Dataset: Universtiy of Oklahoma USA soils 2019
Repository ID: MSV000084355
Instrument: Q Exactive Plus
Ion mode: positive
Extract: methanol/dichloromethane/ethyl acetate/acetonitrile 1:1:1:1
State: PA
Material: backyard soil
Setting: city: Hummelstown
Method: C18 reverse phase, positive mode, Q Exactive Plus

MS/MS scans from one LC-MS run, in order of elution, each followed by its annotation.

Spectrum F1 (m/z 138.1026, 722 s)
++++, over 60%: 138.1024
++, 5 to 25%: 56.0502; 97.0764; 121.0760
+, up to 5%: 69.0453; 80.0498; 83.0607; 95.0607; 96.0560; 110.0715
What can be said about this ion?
The ion is C7H12N3+.
Assigned peaks: 56.0502 C3H6N+ loss of C4H6N2; 69.0453 C3H5N2+ loss of C4H7N; 80.0498 C5H6N+ loss of C2H6N2; 83.0607 C4H7N2+ loss of C3H5N; 95.0607 C5H7N2+ loss of C2H5N; 96.0560 C4H6N3+ loss of C3H6; 97.0764 C5H9N2+ loss of C2H3N; 110.0715 C5H8N3+ loss of C2H4; 121.0760 C7H9N2+ loss of NH3; 138.1024 C7H12N3+ (precursor)

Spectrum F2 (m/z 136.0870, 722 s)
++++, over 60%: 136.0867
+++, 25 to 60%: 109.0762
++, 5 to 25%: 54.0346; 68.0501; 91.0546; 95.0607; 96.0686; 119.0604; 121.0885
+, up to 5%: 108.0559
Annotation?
The ion is C7H10N3+.
Assigned peaks: 54.0346 C3H4N+ loss of C4H6N2; 68.0501 C4H6N+ loss of C3H4N2; 95.0607 C5H7N2+ loss of C2H3N; 108.0559 C5H6N3+ loss of C2H4; 109.0762 C6H9N2+ loss of HCN; 119.0604 C7H7N2+ loss of NH3; 136.0867 C7H10N3+ (precursor)

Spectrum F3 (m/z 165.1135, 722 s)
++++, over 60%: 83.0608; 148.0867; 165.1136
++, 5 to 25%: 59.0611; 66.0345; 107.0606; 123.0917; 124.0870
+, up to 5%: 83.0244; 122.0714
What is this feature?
The ion is C8H13N4+.
Assigned peaks: 59.0611 C2H7N2+ loss of C6H6N2; 66.0345 C4H4N+ loss of C4H9N3; 83.0608 C4H7N2+ loss of C4H6N2; 107.0606 C6H7N2+ loss of C2H6N2; 122.0714 C6H8N3+ loss of C2H5N; 123.0917 C7H11N2+ loss of CH2N2; 124.0870 C6H10N3+ loss of C2H3N; 148.0867 C8H10N3+ loss of NH3; 165.1136 C8H13N4+ (precursor)

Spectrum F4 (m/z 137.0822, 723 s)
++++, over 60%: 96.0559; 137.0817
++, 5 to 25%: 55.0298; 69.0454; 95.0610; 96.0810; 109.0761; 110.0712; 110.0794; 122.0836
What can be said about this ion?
The ion is C6H9N4+.
Assigned peaks: 55.0298 C2H3N2+ loss of C4H6N2; 69.0454 C3H5N2+ loss of C3H4N2; 95.0610 C5H7N2+ loss of CH2N2; 96.0559 C4H6N3+ loss of C2H3N; 110.0712 C5H8N3+ loss of HCN; 137.0817 C6H9N4+ (precursor)

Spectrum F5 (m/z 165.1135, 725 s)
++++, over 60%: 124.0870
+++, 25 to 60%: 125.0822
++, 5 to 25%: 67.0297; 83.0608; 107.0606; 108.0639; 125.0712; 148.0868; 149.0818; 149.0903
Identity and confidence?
The ion is C8H13N4+.
Assigned peaks: 67.0297 C3H3N2+ loss of C5H10N2; 83.0608 C4H7N2+ loss of C4H6N2; 107.0606 C6H7N2+ loss of C2H6N2; 124.0870 C6H10N3+ loss of C2H3N; 125.0822 C5H9N4+ loss of C3H4; 148.0868 C8H10N3+ loss of NH3; 149.0818 C7H9N4+ loss of CH4
